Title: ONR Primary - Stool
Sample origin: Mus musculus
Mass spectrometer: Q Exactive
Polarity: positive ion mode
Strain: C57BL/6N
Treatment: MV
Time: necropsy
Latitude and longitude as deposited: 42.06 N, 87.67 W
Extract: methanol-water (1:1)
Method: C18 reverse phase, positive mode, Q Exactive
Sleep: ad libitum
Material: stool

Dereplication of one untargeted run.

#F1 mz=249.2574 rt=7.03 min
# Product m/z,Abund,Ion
67.0545,0.49,C5H7+ loss of C13H26
69.0702,0.13,C5H9+ loss of C13H24
81.0700,0.65,C6H9+ loss of C12H24
83.0855,0.08,C6H11+ loss of C12H22
95.0855,1.00,C7H11+ loss of C11H22
97.1011,0.12,C7H13+ loss of C11H20
109.1013,0.51,C8H13+ loss of C10H20
119.0854,0.29,
123.1165,0.11,C9H15+ loss of C9H18
135.1172,0.09,C10H15+ loss of C8H18
159.1168,0.13,
161.1329,0.29,
185.1323,0.10,
189.1273,0.10,
189.1629,0.21,
203.1433,0.41,
231.1379,0.40,
231.1756,0.09,
The ion is C18H33+. (p = 1.00)

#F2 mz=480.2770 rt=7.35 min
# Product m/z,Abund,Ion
82.9454,0.12,
96.8766,0.13,
126.0219,1.00,C2H8NO3S+
163.8342,0.13,
173.0569,0.14,
227.1427,0.19,C16H19O+
301.0699,0.14,
307.9534,0.15,
319.2411,0.18,C24H31+ loss of C2H11NO5S
337.2519,0.75,C24H33O+ loss of C2H9NO4S
395.2549,0.85,
396.2592,0.22,
462.2673,0.68,C26H40NO4S+ loss of H2O
The ion is C26H42NO5S+. Class: Steroids and steroid derivatives. (p = 0.99)

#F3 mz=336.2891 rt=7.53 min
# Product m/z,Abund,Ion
67.0545,0.07,C5H7+
74.0603,1.00,C3H8NO+
78.9941,0.04,
81.0701,0.17,C6H9+
93.0698,0.05,C7H9+
94.9979,0.04,
95.0857,0.15,C7H11+
105.0695,0.05,C8H9+
109.1013,0.09,C8H13+
116.0046,0.04,
121.1005,0.05,C9H13+
123.1162,0.05,C9H15+
161.1326,0.04,C12H17+ loss of C9H21NO2
227.1784,0.05,
234.9146,0.04,
336.2924,0.15,C21H38NO2+ precursor
Ion C21H38NO2+, likely [M+H]+ of C21H37NO2; structure open. (p = 0.80).
Ranked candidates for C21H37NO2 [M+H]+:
  CCCCCC=CCC=CCCCCCCCC(=O)NC1CC1O (in silico): 9%
  CCCCCC=CCC=CCCCCCCCC(=O)NCC(C)=O (in silico): 6%
  not listed: 85%

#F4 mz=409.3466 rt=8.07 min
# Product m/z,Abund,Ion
81.0701,0.21,C6H9+
95.0855,0.31,C7H11+
107.0855,0.23,C8H11+
109.1012,0.27,C8H13+
121.1012,0.19,C9H13+
133.1012,0.19,C10H13+
149.1325,0.23,C11H17+
159.1168,0.19,C12H15+
161.1324,0.18,C12H17+
163.1481,0.23,C12H19+
175.1482,0.19,C13H19+
177.1638,0.32,C13H21+
187.1481,0.30,C14H19+
189.1637,0.22,C14H21+
201.1636,0.50,C15H21+
203.1797,0.21,C15H23+
215.1794,0.35,C16H23+ loss of C13H22O
409.3468,1.00,C29H45O+ precursor
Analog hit: methyl betulonate | C=C(C)C1CCC2(C(=O)OC)CCC3(C)C(CCC4C5(C)CCC(=O)C(C)(C)C5CCC43C)C12 | [M+H-H2O]+ | delta -42.0106 | -C2H2O. Ion formula C29H45O+. Treat the relationship as a lead only.
